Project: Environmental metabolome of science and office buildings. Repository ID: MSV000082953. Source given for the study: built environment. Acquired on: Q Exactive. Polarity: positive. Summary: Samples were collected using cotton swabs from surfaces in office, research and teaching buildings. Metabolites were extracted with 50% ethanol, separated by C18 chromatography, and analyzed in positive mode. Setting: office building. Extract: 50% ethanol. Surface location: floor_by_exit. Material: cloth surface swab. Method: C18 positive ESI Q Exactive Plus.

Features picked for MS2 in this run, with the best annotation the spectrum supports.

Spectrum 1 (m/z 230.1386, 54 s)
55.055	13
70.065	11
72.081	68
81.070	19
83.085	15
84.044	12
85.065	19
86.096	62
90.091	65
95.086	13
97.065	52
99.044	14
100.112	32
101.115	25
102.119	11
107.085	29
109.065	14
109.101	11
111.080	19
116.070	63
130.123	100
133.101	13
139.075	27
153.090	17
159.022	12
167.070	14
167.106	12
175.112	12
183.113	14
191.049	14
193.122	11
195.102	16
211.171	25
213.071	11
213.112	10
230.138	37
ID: Composition C11H20NO4+; not identified further. (p = 0.99).
Fragment ions: m/z 230.138 precursor | m/z 213.112 C11H17O4+ loss of NH3 | m/z 195.102 C11H15O3+ loss of H2O + NH3 | m/z 167.106 C10H15O2+ loss of CH5NO2 | m/z 167.070 C9H11O3+ loss of C2H9NO | m/z 153.090 C9H13O2+ loss of C2H7NO2 | m/z 139.075 C8H11O2+ loss of C3H9NO2 | m/z 133.101 C10H13+ loss of CH7NO4 | m/z 111.080 C7H11O+ loss of C4H9NO3 | m/z 109.101 C8H13+ loss of C3H7NO4 | m/z 109.065 C7H9O+ loss of C4H11NO3 | m/z 107.085 C8H11+ loss of C3H9NO4 | m/z 99.044 C5H7O2+ loss of C6H13NO2 | m/z 97.065 C6H9O+ loss of C5H11NO3 | m/z 95.086 C7H11+ loss of C4H9NO4 | m/z 85.065 C5H9O+ loss of C6H11NO3 | m/z 83.085 C6H11+ loss of C5H9NO4 | m/z 81.070 C6H9+ loss of C5H11NO4 | m/z 55.055 C4H7+ loss of C7H13NO4

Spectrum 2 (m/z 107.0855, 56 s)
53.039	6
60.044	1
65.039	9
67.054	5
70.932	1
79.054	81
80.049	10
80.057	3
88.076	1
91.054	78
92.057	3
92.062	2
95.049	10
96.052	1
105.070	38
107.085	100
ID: Composition C8H11+; not identified further. May be an in-source fragment. (p = 1.00).
Fragment ions: m/z 107.085 precursor | m/z 91.054 C7H7+ loss of CH4 | m/z 79.054 C6H7+ loss of C2H4 | m/z 67.054 C5H7+ loss of C3H4 | m/z 65.039 C5H5+ loss of C3H6 | m/z 53.039 C4H5+ loss of C4H6

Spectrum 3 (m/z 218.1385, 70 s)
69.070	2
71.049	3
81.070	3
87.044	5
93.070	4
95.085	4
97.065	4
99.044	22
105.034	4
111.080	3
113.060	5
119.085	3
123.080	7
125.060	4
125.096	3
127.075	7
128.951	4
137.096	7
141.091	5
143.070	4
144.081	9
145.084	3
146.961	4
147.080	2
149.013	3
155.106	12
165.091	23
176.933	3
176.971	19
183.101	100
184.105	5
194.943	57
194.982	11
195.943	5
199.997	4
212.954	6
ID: Ion C10H20NO4+, likely [M+NH4]+ of C10H16O4; structure open. (p = 0.99).
Fragment ions: m/z 183.101 C10H15O3+ loss of H2O + NH3 | m/z 165.091 C10H13O2+ loss of 2 H2O + NH3 | m/z 155.106 C9H15O2+ loss of CH5NO2 | m/z 141.091 C8H13O2+ loss of C2H7NO2 | m/z 137.096 C9H13O+ loss of CH7NO3 | m/z 127.075 C7H11O2+ loss of C3H9NO2 | m/z 125.060 C7H9O2+ loss of C3H11NO2 | m/z 123.080 C8H11O+ loss of C2H9NO3 | m/z 113.060 C6H9O2+ loss of C4H11NO2 | m/z 99.044 C5H7O2+ loss of C5H13NO2 | m/z 95.085 C7H11+ loss of C3H9NO4 | m/z 87.044 C4H7O2+ loss of C6H13NO2

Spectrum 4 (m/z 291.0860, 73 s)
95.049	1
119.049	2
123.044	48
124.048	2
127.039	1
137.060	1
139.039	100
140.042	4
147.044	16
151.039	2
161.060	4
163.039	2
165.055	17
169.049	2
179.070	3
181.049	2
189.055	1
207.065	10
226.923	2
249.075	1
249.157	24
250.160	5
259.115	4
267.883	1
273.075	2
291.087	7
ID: [M+H]+, C15H14O6, Oc1cc(O)c2c(c1)OC(c1ccc(O)c(O)c1)C(O)C2, epicatechin [level 2] The isomer 3`,4,4`,5,7-Pentahydroxyflavan (Oc1cc(O)c2c(c1)OC(c1ccc(O)c(O)c1)CC2O) fits about as well. Compound class: Phenylpropanoids and polyketides > Flavonoids.
Fragment ions: m/z 291.087 precursor | m/z 249.075 C13H13O5+ loss of C2H2O | m/z 207.065 C11H11O4+ loss of C4H4O2 | m/z 189.055 C11H9O3+ loss of C4H6O3 | m/z 181.049 C9H9O4+ loss of C6H6O2 | m/z 179.070 C10H11O3+ loss of C5H4O3 | m/z 169.049 C8H9O4+ loss of C7H6O2 | m/z 165.055 C9H9O3+ loss of C6H6O3 | m/z 163.039 C9H7O3+ loss of C6H8O3 | m/z 161.060 C10H9O2+ loss of C5H6O4 | m/z 151.039 C8H7O3+ loss of C7H8O3 | m/z 147.044 C9H7O2+ loss of C6H8O4 | m/z 139.039 C7H7O3+ loss of C8H8O3 | m/z 123.044 C7H7O2+ loss of C8H8O4 | m/z 119.049 C8H7O+ loss of C7H8O5 | m/z 95.049 C6H7O+ loss of C9H8O5

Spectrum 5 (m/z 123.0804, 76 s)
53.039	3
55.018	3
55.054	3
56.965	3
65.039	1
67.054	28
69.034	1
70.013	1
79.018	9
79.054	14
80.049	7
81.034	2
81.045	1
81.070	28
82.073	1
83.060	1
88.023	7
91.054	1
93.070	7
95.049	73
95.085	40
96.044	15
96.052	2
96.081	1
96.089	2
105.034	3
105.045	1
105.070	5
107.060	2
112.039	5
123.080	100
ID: Composition C8H11O+; not identified further. (p = 1.00).
Fragment ions: m/z 123.080 precursor | m/z 105.070 C8H9+ loss of H2O | m/z 95.085 C7H11+ loss of CO | m/z 95.049 C6H7O+ loss of C2H4 | m/z 93.070 C7H9+ loss of CH2O | m/z 81.070 C6H9+ loss of C2H2O | m/z 79.054 C6H7+ loss of C2H4O | m/z 79.018 C5H3O+ loss of C3H8 | m/z 67.054 C5H7+ loss of C3H4O | m/z 55.018 C3H3O+ loss of C5H8 | m/z 53.039 C4H5+ loss of C4H6O

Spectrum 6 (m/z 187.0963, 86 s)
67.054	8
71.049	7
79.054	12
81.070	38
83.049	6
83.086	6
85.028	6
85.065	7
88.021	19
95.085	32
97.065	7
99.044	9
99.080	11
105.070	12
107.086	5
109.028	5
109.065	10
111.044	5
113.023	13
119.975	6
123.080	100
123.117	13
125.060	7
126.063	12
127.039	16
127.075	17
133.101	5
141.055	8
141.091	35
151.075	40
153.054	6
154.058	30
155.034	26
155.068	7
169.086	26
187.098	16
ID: Composition C9H15O4+; not identified further. (p = 1.00).
Fragment ions: m/z 187.098 precursor | m/z 169.086 C9H13O3+ loss of H2O | m/z 153.054 C8H9O3+ loss of CH6O | m/z 151.075 C9H11O2+ loss of 2 H2O | m/z 141.091 C8H13O2+ loss of CH2O2 | m/z 141.055 C7H9O3+ loss of C2H6O | m/z 127.075 C7H11O2+ loss of C2H4O2 | m/z 127.039 C6H7O3+ loss of C3H8O | m/z 125.060 C7H9O2+ loss of C2H6O2 | m/z 123.080 C8H11O+ loss of CH2O2 + H2O | m/z 113.023 C5H5O3+ loss of C4H10O | m/z 111.044 C6H7O2+ loss of C3H8O2 | m/z 109.065 C7H9O+ loss of C2H6O3 | m/z 109.028 C6H5O2+ loss of C3H10O2 | m/z 107.086 C8H11+ loss of CH4O4 | m/z 105.070 C8H9+ loss of CH6O4 | m/z 99.080 C6H11O+ loss of C3H4O3 | m/z 99.044 C5H7O2+ loss of C4H8O2 | m/z 97.065 C6H9O+ loss of C3H6O3 | m/z 95.085 C7H11+ loss of C2H4O4 | m/z 85.065 C5H9O+ loss of C4H6O3 | m/z 85.028 C4H5O2+ loss of C5H10O2 | m/z 83.086 C6H11+ loss of C3H4O4 | m/z 83.049 C5H7O+ loss of C4H8O3 | m/z 81.070 C6H9+ loss of C3H6O4 | m/z 79.054 C6H7+ loss of C3H8O4 | m/z 71.049 C4H7O+ loss of C5H8O3 | m/z 67.054 C5H7+ loss of C4H8O4

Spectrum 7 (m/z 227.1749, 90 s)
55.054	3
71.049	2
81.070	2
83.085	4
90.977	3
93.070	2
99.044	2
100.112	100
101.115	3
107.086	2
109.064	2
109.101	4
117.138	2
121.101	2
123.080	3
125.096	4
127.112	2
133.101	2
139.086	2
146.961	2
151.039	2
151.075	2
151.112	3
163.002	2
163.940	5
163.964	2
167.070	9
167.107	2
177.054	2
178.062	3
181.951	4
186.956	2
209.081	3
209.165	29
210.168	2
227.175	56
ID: Composition C12H23N2O2+; not identified further. (p = 1.00).
Fragment ions: m/z 227.175 precursor | m/z 209.165 C12H21N2O+ loss of H2O | m/z 109.101 C8H13+ loss of C4H10N2O2 | m/z 100.112 C6H14N+ loss of C6H9NO2 | m/z 83.085 C6H11+ loss of C6H12N2O2

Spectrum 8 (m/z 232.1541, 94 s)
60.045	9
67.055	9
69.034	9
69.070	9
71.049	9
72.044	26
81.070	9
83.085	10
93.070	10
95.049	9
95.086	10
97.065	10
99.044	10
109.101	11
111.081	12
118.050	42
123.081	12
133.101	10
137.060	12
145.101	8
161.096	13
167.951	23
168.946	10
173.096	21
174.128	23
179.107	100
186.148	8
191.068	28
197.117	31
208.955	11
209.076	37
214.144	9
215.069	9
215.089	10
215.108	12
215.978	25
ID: Composition C11H22NO4+; not identified further. (p = 1.00).
Fragment ions: m/z 214.144 C11H20NO3+ loss of H2O | m/z 197.117 C11H17O3+ loss of H2O + NH3 | m/z 186.148 C10H20NO2+ loss of CH2O2 | m/z 179.107 C11H15O2+ loss of 2 H2O + NH3 | m/z 161.096 C11H13O+ loss of H9NO3 | m/z 137.060 C8H9O2+ loss of C3H13NO2 | m/z 133.101 C10H13+ loss of CH9NO4 | m/z 123.081 C8H11O+ loss of C3H11NO3 | m/z 111.081 C7H11O+ loss of C4H11NO3 | m/z 109.101 C8H13+ loss of C3H9NO4 | m/z 99.044 C5H7O2+ loss of C6H15NO2 | m/z 97.065 C6H9O+ loss of C5H13NO3 | m/z 95.086 C7H11+ loss of C4H11NO4 | m/z 95.049 C6H7O+ loss of C5H15NO3 | m/z 93.070 C7H9+ loss of C4H13NO4 | m/z 83.085 C6H11+ loss of C5H11NO4 | m/z 81.070 C6H9+ loss of C5H13NO4 | m/z 71.049 C4H7O+ loss of C7H15NO3 | m/z 69.070 C5H9+ loss of C6H13NO4 | m/z 69.034 C4H5O+ loss of C7H17NO3 | m/z 67.055 C5H7+ loss of C6H15NO4

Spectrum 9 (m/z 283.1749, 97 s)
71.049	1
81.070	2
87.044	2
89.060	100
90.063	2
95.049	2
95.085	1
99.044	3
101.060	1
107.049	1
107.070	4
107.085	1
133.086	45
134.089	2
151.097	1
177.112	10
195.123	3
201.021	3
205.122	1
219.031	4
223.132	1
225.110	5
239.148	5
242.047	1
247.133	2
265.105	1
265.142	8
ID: [M+H]+, C12H26O7, OCCOCCOCCOCCOCCOCCO, Hexaethylene glycol [level 2]. Class: Organic oxygen compounds / Organooxygen compounds.
Fragment ions: m/z 239.148 C10H23O6+ loss of C2H4O | m/z 195.123 C8H19O5+ (*OCCOCCOCCOCCO) | m/z 177.112 C8H17O4+ (*CCOCCOCCOCCO) | m/z 151.097 C6H15O4+ (*OCCOCCOCCO) | m/z 133.086 C6H13O3+ (*CCOCCOCCO) | m/z 89.060 C4H9O2+ (*CCOCCO) | m/z 87.044 C4H7O2+ loss of C8H20O5

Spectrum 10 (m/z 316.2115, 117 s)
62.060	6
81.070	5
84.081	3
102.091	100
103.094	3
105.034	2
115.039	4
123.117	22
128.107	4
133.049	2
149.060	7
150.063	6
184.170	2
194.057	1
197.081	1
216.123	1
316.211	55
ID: Ion C16H30NO5+, likely [M+H]+ of C16H29NO5; structure open. Class: Fatty Acyls. (p = 0.90).
Ranked candidates for C16H29NO5 [M+H]+: 11% COC(=O)CCC(=O)OCCN1C(C)(C)CC(O)CC1(C)C | 3% CC1(C)CC(OC(=O)CCCC(=O)O)CC(C)(C)N1CCO (in silico) | 3% COC(=O)CCC(=O)OC1CC(C)(C)N(CCO)C(C)(C)C1 (in silico) | 83% not listed
Fragment ions: m/z 316.211 precursor | m/z 149.060 C9H9O2+ loss of C7H21NO3 | m/z 123.117 C9H15+ loss of C7H15NO5 | m/z 115.039 C5H7O3+ | m/z 102.091 C5H12NO+ | m/z 81.070 C6H9+ | m/z 62.060 C2H8NO+

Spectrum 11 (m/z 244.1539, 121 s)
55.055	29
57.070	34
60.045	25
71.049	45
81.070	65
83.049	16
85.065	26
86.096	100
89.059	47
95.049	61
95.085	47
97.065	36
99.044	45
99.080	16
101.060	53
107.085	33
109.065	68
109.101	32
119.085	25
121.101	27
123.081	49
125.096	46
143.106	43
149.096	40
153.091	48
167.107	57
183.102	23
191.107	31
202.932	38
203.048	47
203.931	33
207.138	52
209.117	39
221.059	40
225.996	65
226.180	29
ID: Composition C12H22NO4+; not identified further. (p = 0.93).
Fragment ions: m/z 209.117 C12H17O3+ loss of H2O + NH3 | m/z 191.107 C12H15O2+ loss of 2 H2O + NH3 | m/z 183.102 C10H15O3+ loss of C2H7NO | m/z 167.107 C10H15O2+ loss of C2H7NO2 | m/z 153.091 C9H13O2+ loss of C3H9NO2 | m/z 149.096 C10H13O+ loss of C2H9NO3 | m/z 143.106 C8H15O2+ loss of C4H7NO2 | m/z 125.096 C8H13O+ loss of C4H9NO3 | m/z 123.081 C8H11O+ loss of C4H11NO3 | m/z 121.101 C9H13+ loss of C3H9NO4 | m/z 119.085 C9H11+ loss of C3H11NO4 | m/z 109.101 C8H13+ loss of C4H9NO4 | m/z 109.065 C7H9O+ loss of C5H13NO3 | m/z 107.085 C8H11+ loss of C4H11NO4 | m/z 101.060 C5H9O2+ loss of C7H13NO2 | m/z 99.080 C6H11O+ loss of C6H11NO3 | m/z 99.044 C5H7O2+ loss of C7H15NO2 | m/z 97.065 C6H9O+ loss of C6H13NO3 | m/z 95.085 C7H11+ loss of C5H11NO4 | m/z 95.049 C6H7O+ loss of C6H15NO3 | m/z 89.059 C4H9O2+ loss of C8H13NO2 | m/z 85.065 C5H9O+ loss of C7H13NO3 | m/z 83.049 C5H7O+ loss of C7H15NO3 | m/z 81.070 C6H9+ loss of C6H13NO4 | m/z 71.049 C4H7O+ loss of C8H15NO3 | m/z 57.070 C4H9+ loss of C8H13NO4 | m/z 55.055 C4H7+ loss of C8H15NO4

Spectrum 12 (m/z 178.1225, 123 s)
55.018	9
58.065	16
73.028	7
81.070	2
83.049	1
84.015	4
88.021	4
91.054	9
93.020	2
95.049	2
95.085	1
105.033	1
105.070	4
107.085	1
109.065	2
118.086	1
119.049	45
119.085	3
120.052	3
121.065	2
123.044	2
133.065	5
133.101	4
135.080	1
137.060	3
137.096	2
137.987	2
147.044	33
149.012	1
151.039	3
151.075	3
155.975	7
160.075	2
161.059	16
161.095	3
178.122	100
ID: Composition C11H16NO+; not identified further. (p = 0.94).
Ranked candidates for C11H16NO [M]+: 33% trimethyl(phenacyl)azanium, C[N+](C)(C)CC(=O)c1ccccc1 | 67% not listed
Fragment ions: m/z 178.122 precursor | m/z 161.095 C11H13O+ loss of NH3 | m/z 137.096 C9H13O+ loss of C2H3N | m/z 133.101 C10H13+ loss of CH3NO | m/z 133.065 C9H9O+ loss of C2H7N | m/z 119.085 C9H11+ loss of C2H5NO | m/z 119.049 C8H7O+ loss of C3H9N | m/z 105.070 C8H9+ loss of C3H7NO | m/z 91.054 C7H7+ loss of C4H9NO | m/z 58.065 C3H8N+ loss of C8H8O | m/z 55.018 C3H3O+ loss of C8H13N

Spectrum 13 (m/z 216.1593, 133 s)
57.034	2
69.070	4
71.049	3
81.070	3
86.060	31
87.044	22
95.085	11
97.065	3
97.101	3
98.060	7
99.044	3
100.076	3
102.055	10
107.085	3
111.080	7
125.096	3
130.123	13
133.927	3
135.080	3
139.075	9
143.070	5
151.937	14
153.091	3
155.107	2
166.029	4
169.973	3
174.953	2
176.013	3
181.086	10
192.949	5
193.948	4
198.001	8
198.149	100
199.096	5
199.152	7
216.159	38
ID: Ion C11H22NO3+, likely [M+H]+ of C11H21NO3; structure open. (p = 0.86).
Fragment ions: m/z 216.159 precursor | m/z 198.149 C11H20NO2+ loss of H2O | m/z 143.070 C7H11O3+ loss of C4H11N | m/z 139.075 C8H11O2+ loss of C3H11NO | m/z 130.123 C7H16NO+ loss of C4H6O2 | m/z 111.080 C7H11O+ loss of C4H11NO2 | m/z 102.055 C4H8NO2+ loss of C7H14O | m/z 98.060 C5H8NO+ loss of C6H14O2 | m/z 95.085 C7H11+ loss of C4H11NO3 | m/z 87.044 C4H7O2+ loss of C7H15NO | m/z 86.060 C4H8NO+ loss of C7H14O2 | m/z 69.070 C5H9+ loss of C6H13NO3

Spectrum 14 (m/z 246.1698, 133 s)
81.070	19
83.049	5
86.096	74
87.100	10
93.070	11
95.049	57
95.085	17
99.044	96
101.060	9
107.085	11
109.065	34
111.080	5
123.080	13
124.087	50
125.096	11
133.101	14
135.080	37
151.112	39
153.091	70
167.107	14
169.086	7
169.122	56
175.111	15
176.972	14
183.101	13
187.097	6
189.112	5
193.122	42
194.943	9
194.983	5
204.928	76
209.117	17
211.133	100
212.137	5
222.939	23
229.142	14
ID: Composition C12H24NO4+; not identified further. (p = 1.00).
Fragment ions: m/z 211.133 C12H19O3+ loss of H2O + NH3 | m/z 193.122 C12H17O2+ loss of 2 H2O + NH3 | m/z 189.112 C9H17O4+ loss of C3H7N | m/z 183.101 C10H15O3+ loss of C2H9NO | m/z 175.111 C12H15O+ loss of H9NO3 | m/z 169.122 C10H17O2+ loss of C2H7NO2 | m/z 169.086 C9H13O3+ loss of C3H11NO | m/z 167.107 C10H15O2+ loss of C2H9NO2 | m/z 153.091 C9H13O2+ loss of C3H11NO2 | m/z 151.112 C10H15O+ loss of C2H9NO3 | m/z 135.080 C9H11O+ loss of C3H13NO3 | m/z 133.101 C10H13+ loss of C2H11NO4 | m/z 125.096 C8H13O+ loss of C4H11NO3 | m/z 123.080 C8H11O+ loss of C4H13NO3 | m/z 111.080 C7H11O+ loss of C5H13NO3 | m/z 109.065 C7H9O+ loss of C5H15NO3 | m/z 107.085 C8H11+ loss of C4H13NO4 | m/z 101.060 C5H9O2+ loss of C7H15NO2 | m/z 99.044 C5H7O2+ loss of C7H17NO2 | m/z 95.085 C7H11+ loss of C5H13NO4 | m/z 95.049 C6H7O+ loss of C6H17NO3 | m/z 93.070 C7H9+ loss of C5H15NO4 | m/z 83.049 C5H7O+ loss of C7H17NO3 | m/z 81.070 C6H9+ loss of C6H15NO4

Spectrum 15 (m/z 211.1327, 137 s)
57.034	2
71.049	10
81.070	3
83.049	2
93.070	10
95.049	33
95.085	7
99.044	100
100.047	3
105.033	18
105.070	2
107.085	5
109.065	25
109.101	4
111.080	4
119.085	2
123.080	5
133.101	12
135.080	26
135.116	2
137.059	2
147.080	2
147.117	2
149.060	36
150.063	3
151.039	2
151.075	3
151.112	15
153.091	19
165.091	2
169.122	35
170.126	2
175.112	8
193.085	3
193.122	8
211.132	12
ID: Composition C12H19O3+; not identified further. (p = 1.00).
Fragment ions: m/z 211.132 precursor | m/z 193.122 C12H17O2+ loss of H2O | m/z 175.112 C12H15O+ loss of 2 H2O | m/z 169.122 C10H17O2+ loss of C2H2O | m/z 153.091 C9H13O2+ loss of C3H6O | m/z 151.112 C10H15O+ loss of C2H4O2 | m/z 149.060 C9H9O2+ loss of C3H10O | m/z 135.080 C9H11O+ loss of C3H8O2 | m/z 133.101 C10H13+ loss of C2H6O3 | m/z 123.080 C8H11O+ loss of C4H8O2 | m/z 109.101 C8H13+ loss of C4H6O3 | m/z 109.065 C7H9O+ loss of C5H10O2 | m/z 107.085 C8H11+ loss of C4H8O3 | m/z 105.033 C7H5O+ loss of C5H14O2 | m/z 99.044 C5H7O2+ loss of C7H12O | m/z 95.085 C7H11+ loss of C5H8O3 | m/z 95.049 C6H7O+ loss of C6H12O2 | m/z 93.070 C7H9+ loss of C5H10O3 | m/z 71.049 C4H7O+ loss of C8H12O2

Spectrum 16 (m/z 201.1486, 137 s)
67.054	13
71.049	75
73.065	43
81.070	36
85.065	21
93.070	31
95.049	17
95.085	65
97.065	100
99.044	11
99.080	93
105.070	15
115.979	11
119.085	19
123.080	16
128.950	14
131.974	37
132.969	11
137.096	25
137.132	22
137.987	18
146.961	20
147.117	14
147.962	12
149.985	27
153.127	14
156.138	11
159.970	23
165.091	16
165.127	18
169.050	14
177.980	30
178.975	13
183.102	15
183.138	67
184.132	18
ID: Composition C11H21O3+; not identified further. (p = 1.00).
Fragment ions: m/z 183.138 C11H19O2+ loss of H2O | m/z 165.127 C11H17O+ loss of 2 H2O | m/z 153.127 C10H17O+ loss of CH4O2 | m/z 147.117 C11H15+ loss of 3 H2O | m/z 137.132 C10H17+ loss of CH2O2 + H2O | m/z 137.096 C9H13O+ loss of C2H8O2 | m/z 123.080 C8H11O+ loss of C3H10O2 | m/z 119.085 C9H11+ loss of C2H10O3 | m/z 105.070 C8H9+ loss of C3H12O3 | m/z 99.080 C6H11O+ loss of C5H10O2 | m/z 99.044 C5H7O2+ loss of C6H14O | m/z 97.065 C6H9O+ loss of C5H12O2 | m/z 95.085 C7H11+ loss of C4H10O3 | m/z 95.049 C6H7O+ loss of C5H14O2 | m/z 93.070 C7H9+ loss of C4H12O3 | m/z 85.065 C5H9O+ loss of C6H12O2 | m/z 81.070 C6H9+ loss of C5H12O3 | m/z 73.065 C4H9O+ loss of C7H12O2 | m/z 71.049 C4H7O+ loss of C7H14O2 | m/z 67.054 C5H7+ loss of C6H14O3

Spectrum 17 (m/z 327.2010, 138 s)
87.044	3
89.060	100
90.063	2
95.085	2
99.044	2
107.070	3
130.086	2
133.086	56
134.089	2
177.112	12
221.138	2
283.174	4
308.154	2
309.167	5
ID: Composition C14H31O8+; not identified further. (p = 1.00).
Fragment ions: m/z 283.174 C12H27O7+ loss of C2H4O | m/z 177.112 C8H17O4+ loss of C6H14O4 | m/z 133.086 C6H13O3+ loss of C8H18O5 | m/z 89.060 C4H9O2+

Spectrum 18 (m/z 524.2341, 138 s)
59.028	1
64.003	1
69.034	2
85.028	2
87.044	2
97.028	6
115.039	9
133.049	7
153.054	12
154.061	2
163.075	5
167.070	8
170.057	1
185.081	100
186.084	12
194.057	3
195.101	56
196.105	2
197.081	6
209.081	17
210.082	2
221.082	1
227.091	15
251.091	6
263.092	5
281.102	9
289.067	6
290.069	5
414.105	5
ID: Ion C22H38NO13+, likely [M+NH4]+ of C22H34O13; structure open. (p = 0.99).
Fragment ions: m/z 281.102 C14H17O6+ | m/z 263.092 C14H15O5+ | m/z 251.091 C13H15O5+ | m/z 227.091 C11H15O5+ | m/z 209.081 C11H13O4+ | m/z 197.081 C10H13O4+ | m/z 195.101 C11H15O3+ | m/z 185.081 C9H13O4+ | m/z 167.070 C9H11O3+ | m/z 163.075 C10H11O2+ | m/z 153.054 C8H9O3+ | m/z 133.049 C5H9O4+ | m/z 115.039 C5H7O3+ | m/z 97.028 C5H5O2+
